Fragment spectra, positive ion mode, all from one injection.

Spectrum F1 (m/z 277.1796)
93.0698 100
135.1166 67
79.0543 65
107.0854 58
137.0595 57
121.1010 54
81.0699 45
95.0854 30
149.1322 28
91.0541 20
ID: The ion is C17H25O3+. (p = 1.00). It comes off at 286 s.
Peaks: 79.0543 C6H7+; 81.0699 C6H9+; 91.0541 C7H7+; 93.0698 C7H9+; 95.0854 C7H11+; 107.0854 C8H11+; 137.0595 C8H9O2+; 149.1322 C11H17+

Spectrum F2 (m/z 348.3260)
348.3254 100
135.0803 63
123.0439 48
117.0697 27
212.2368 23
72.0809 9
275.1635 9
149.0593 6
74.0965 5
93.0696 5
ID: The ion is C23H42NO+. Likely class: Benzene and substituted derivatives. (p = 1.00). It comes off at 267 s.
Peaks: 72.0809 C4H10N+; 74.0965 C4H12N+; 93.0696 C7H9+; 117.0697 C9H9+; 135.0803 C9H11O+; 212.2368 C14H30N+; 348.3254 precursor
Candidates for C23H42NO [M]+, with the chance of each: dodecyl-[[2-(1-hydroxyethyl)phenyl]methyl]-dimethylazanium, CCCCCCCCCCCC[N+](C)(C)Cc1ccccc1C(C)O, p=0.15; CCCCCCCCCCCC[N+](C)(C)C(C)C(O)c1ccccc1, p=0.05; something else, p=0.80

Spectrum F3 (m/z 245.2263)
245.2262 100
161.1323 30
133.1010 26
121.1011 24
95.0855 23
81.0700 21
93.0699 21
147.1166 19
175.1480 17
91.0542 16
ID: The ion is C18H29+. (p = 1.00). It comes off at 271 s.
Peaks: 81.0700 C6H9+; 91.0542 C7H7+; 93.0699 C7H9+; 95.0855 C7H11+; 161.1323 C12H17+; 175.1480 C13H19+; 245.2262 precursor

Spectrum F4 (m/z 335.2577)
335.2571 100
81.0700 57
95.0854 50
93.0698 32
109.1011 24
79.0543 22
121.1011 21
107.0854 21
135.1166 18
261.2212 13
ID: The ion is C21H35O3+. (p = 1.00). It comes off at 241 s.
Peaks: 79.0543 C6H7+; 81.0700 C6H9+; 93.0698 C7H9+; 95.0854 C7H11+; 107.0854 C8H11+; 109.1011 C8H13+; 261.2212 C18H29O+; 335.2571 precursor

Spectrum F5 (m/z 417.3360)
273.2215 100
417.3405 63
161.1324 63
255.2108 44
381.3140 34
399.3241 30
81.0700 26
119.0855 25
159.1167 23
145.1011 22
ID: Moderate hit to Tigogenin, CC1CCC2(OC1)OC1CC3C4CCC5CC(O)CCC5(C)C4CCC3(C)C1C2C; C27H44O3 as [M+H]+. The formula is firmer than the structure. It comes off at 261 s.
Peaks: 81.0700 C6H9+; 119.0855 C9H11+; 145.1011 C11H13+; 159.1167 C12H15+; 161.1324 C12H17+; 255.2108 C19H27+; 273.2215 C19H29O+; 417.3405 precursor

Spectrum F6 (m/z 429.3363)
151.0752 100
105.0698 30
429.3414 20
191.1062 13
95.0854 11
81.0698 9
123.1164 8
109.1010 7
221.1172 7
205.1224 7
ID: The ion is C28H45O3+. (p = 0.99). It comes off at 263 s.
Peaks: 81.0698 C6H9+; 95.0854 C7H11+; 105.0698 C8H9+; 109.1010 C8H13+; 151.0752 C9H11O2+; 191.1062 C12H15O2+; 205.1224 C13H17O2+; 221.1172 C13H17O3+

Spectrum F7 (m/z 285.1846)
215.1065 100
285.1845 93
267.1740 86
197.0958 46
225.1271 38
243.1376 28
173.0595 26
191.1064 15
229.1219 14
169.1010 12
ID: The ion is C19H25O2+. Possibly formed in the source. (p = 0.99). It comes off at 281 s.
Peaks: 169.1010 C13H13+; 173.0595 C11H9O2+; 191.1064 C12H15O2+; 197.0958 C14H13O+; 215.1065 C14H15O2+; 225.1271 C16H17O+; 229.1219 C15H17O2+; 243.1376 C16H19O2+; 267.1740 C19H23O+; 285.1845 precursor

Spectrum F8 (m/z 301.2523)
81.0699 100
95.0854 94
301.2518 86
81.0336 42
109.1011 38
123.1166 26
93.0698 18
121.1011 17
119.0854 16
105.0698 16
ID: The ion is C21H33O+. (p = 0.99). It comes off at 269 s.
Peaks: 81.0336 C5H5O+; 81.0699 C6H9+; 93.0698 C7H9+; 95.0854 C7H11+; 105.0698 C8H9+; 109.1011 C8H13+; 119.0854 C9H11+; 301.2518 precursor

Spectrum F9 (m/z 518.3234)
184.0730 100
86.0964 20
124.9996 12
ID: [M+H]+ of LPC 18:3, C26H48NO7P (rule-based lipid annotation). It comes off at 251 s.
Peaks: 86.0964 C5H12N+; 124.9996 C2H6O4P+; 184.0730 C5H15NO4P+

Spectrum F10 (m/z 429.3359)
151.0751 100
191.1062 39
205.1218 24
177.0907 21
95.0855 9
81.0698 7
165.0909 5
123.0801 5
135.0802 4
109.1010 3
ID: The ion is C28H45O3+. Likely class: Prenol lipids. (p = 0.99). It comes off at 286 s.
Peaks: 81.0698 C6H9+; 95.0855 C7H11+; 123.0801 C8H11O+; 151.0751 C9H11O2+; 165.0909 C10H13O2+; 177.0907 C11H13O2+; 191.1062 C12H15O2+; 205.1218 C13H17O2+

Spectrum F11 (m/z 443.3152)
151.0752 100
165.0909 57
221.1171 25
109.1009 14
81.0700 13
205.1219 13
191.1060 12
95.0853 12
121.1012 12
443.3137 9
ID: The ion is C28H43O4+. Likely class: Prenol lipids. (p = 0.99). It comes off at 287 s.
Peaks: 81.0700 C6H9+; 95.0853 C7H11+; 109.1009 C8H13+; 151.0752 C9H11O2+; 165.0909 C10H13O2+; 191.1060 C12H15O2+; 205.1219 C13H17O2+; 221.1171 C13H17O3+; 443.3137 precursor

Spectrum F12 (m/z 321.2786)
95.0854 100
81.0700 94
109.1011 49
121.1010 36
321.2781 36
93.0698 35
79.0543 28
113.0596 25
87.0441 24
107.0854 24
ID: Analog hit: FA 20:2 | [M+H]+ | delta +12.0000 | +C. So [M+H]+ of C21H36O2. Treat the relationship as a lead only. It comes off at 256 s.
Peaks: 79.0543 C6H7+; 81.0700 C6H9+; 93.0698 C7H9+; 95.0854 C7H11+; 107.0854 C8H11+; 109.1011 C8H13+; 321.2781 precursor

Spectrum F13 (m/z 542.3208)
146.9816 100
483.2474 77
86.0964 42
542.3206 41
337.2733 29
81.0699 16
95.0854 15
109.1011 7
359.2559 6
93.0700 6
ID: Likely formula C26H50NO7P ([M+Na]+, ion C26H50NNaO7P+). Likely class: Glycerophospholipids. (p = 0.98). It comes off at 282 s.
Peaks: 81.0699 C6H9+; 86.0964 C5H12N+; 93.0700 C7H9+; 95.0854 C7H11+; 109.1011 C8H13+; 146.9816 C2H5NaO4P+; 337.2733 C21H37O3+; 359.2559 C21H36NaO3+; 483.2474 C23H41NaO7P+; 542.3206 precursor

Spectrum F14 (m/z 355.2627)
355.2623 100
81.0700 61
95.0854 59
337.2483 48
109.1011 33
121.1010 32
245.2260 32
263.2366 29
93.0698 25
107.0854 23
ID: The ion is C24H35O2+. Possibly formed in the source. (p = 0.99). It comes off at 273 s.
Peaks: 81.0700 C6H9+; 93.0698 C7H9+; 95.0854 C7H11+; 107.0854 C8H11+; 109.1011 C8H13+; 245.2260 C18H29+; 263.2366 C18H31O+; 355.2623 precursor

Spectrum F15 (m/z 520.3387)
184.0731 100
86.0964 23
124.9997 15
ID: [M+H]+ of LPC 18:2, C26H50NO7P (rule-based lipid annotation). It comes off at 280 s.
Peaks: 86.0964 C5H12N+; 124.9997 C2H6O4P+; 184.0731 C5H15NO4P+

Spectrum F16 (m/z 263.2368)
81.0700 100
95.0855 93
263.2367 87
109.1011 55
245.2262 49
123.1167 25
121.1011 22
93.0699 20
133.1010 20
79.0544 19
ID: The ion is C18H31O+. Likely class: Fatty Acyls. (p = 1.00) May be an in-source fragment of F14. It comes off at 270 s.
Peaks: 79.0544 C6H7+; 81.0700 C6H9+; 93.0699 C7H9+; 95.0855 C7H11+; 109.1011 C8H13+; 245.2262 C18H29+; 263.2367 precursor

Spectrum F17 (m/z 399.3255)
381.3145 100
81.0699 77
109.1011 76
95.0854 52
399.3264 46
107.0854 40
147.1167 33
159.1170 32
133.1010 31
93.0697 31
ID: The ion is C27H43O2+. Likely class: Steroids and steroid derivatives. (p = 1.00). It comes off at 241 s.
Peaks: 81.0699 C6H9+; 93.0697 C7H9+; 95.0854 C7H11+; 107.0854 C8H11+; 109.1011 C8H13+; 159.1170 C12H15+; 381.3145 C27H41O+; 399.3264 precursor

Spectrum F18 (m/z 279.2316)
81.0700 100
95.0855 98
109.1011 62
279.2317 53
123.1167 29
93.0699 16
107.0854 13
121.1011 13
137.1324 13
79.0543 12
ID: Lipid FA 18:3 (C18H30O2, [M+H]+), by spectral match. Belongs to fatty acid. It comes off at 242 s.
Peaks: 79.0543 C6H7+; 81.0700 C6H9+; 93.0699 C7H9+; 95.0855 C7H11+; 107.0854 C8H11+; 109.1011 C8H13+; 137.1324 C10H17+; 279.2317 precursor

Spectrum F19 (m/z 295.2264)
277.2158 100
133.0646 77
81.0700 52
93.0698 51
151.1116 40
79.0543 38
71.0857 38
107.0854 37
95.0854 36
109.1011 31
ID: The ion is C18H31O3+. (p = 1.00). It comes off at 249 s.
Peaks: 71.0857 C5H11+; 79.0543 C6H7+; 81.0700 C6H9+; 93.0698 C7H9+; 95.0854 C7H11+; 107.0854 C8H11+; 109.1011 C8H13+; 133.0646 C9H9O+; 151.1116 C10H15O+; 277.2158 C18H29O2+

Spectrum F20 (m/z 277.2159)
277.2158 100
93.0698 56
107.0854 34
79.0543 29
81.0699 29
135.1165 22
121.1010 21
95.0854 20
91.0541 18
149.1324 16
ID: The ion is C18H29O2+. (p = 1.00). It comes off at 254 s.
Peaks: 79.0543 C6H7+; 81.0699 C6H9+; 91.0541 C7H7+; 93.0698 C7H9+; 95.0854 C7H11+; 107.0854 C8H11+; 149.1324 C11H17+; 277.2158 precursor

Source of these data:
Organisms in the study include: Homo sapiens, Solanum lycopersicum
Acquired on: Q Exactive
Material: mixture of extracts
Method: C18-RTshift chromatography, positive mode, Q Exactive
Group: mixture percent fecal 1_fecal 2_tomato_serum: 25_0_75_0
Extract: 70/30 methanol/water, SPE
Project: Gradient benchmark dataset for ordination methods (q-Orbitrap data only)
Keywords: non-targeted LC-MS/MS, metabolomics, Benchmarking dataset, Gradient benchmarking dataset
